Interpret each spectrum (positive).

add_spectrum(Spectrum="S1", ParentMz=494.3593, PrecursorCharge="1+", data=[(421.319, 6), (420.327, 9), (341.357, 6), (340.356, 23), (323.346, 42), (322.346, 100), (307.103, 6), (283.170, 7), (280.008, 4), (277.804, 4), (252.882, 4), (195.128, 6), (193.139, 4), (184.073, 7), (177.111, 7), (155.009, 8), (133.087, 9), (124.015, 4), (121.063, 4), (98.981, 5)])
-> Lipid LPE O-20:1 (C25H52NO6P, [M+H]+); chains and positions are not fixed. tR 7.5 min.
Peaks:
- 124.015 C2H7NO3P+
- 322.346 C22H44N+
- 340.356 C22H46NO+

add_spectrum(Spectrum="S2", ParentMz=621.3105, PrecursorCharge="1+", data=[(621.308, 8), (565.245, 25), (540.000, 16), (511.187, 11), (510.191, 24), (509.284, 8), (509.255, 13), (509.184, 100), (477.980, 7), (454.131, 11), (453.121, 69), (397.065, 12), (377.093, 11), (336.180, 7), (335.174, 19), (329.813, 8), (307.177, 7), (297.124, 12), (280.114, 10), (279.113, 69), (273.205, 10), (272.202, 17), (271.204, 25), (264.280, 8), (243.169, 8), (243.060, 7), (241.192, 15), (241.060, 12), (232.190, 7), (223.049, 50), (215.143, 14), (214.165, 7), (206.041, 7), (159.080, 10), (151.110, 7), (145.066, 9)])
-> Likely formula C33H50O7P2 ([M+H]+, ion C33H51O7P2+). tR 9.0 min.
Peaks:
- 145.066 C10H9O+
- 159.080 C11H11O+
- 215.143 C15H19O+
- 223.049 C4H17O6P2+
- 271.204 C19H27O+
- 273.205 C15H29O4+
- 279.113 C8H25O6P2+
- 297.124 C15H22O4P+
- 335.174 C12H33O6P2+
- 453.121 C21H27O7P2+
- 454.131 C21H28O7P2+•
- 509.184 C25H35O7P2+
- 510.191 C25H36O7P2+•
- 621.308 precursor
Structure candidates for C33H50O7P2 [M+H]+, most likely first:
- CC(C)(C)c1ccc(OP2OCC3(CO2)COP(=O)(Oc2ccc(C(C)(C)C)cc2C(C)(C)C)OC3)c(C(C)(C)C)c1 (45%)
- something else (55%)

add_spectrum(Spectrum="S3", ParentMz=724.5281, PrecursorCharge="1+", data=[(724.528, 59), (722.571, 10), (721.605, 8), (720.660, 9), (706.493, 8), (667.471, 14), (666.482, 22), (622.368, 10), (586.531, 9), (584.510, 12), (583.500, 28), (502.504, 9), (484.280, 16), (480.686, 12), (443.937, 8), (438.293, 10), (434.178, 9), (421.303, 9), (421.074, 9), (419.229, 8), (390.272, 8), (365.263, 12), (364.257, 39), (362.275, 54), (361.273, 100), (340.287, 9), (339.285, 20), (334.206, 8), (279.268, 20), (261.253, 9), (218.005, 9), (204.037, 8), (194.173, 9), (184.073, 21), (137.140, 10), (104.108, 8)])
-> Composition C41H75NO7P+; not identified further. Likely class: Glycerophospholipids. tR 13.4 min.
Peaks:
- 279.268 C19H35O+
- 361.273 C23H37O3+
- 484.280 C25H43NO6P+
- 667.471 C38H68O7P+
- 724.528 precursor

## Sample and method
Organism: Homo sapiens
Mass spectrometer: maXis
Study design: Sputum samples from a single cystic fibrosis patient were collected under a rapid response clinic during acute exacerbation events. The metabolomes of sputum at different collection times are profiled to track changes in the lung microbial and host metabolites.
Preparation in this study: Sputum metabolites extracted with ethyl acetate and methanol; LC-MS/MS on a maXis qTOF; molecular networking in GNPS.
Material: sputum
Clinical group: cystic fibrosis
Study: Rapid Response CF94
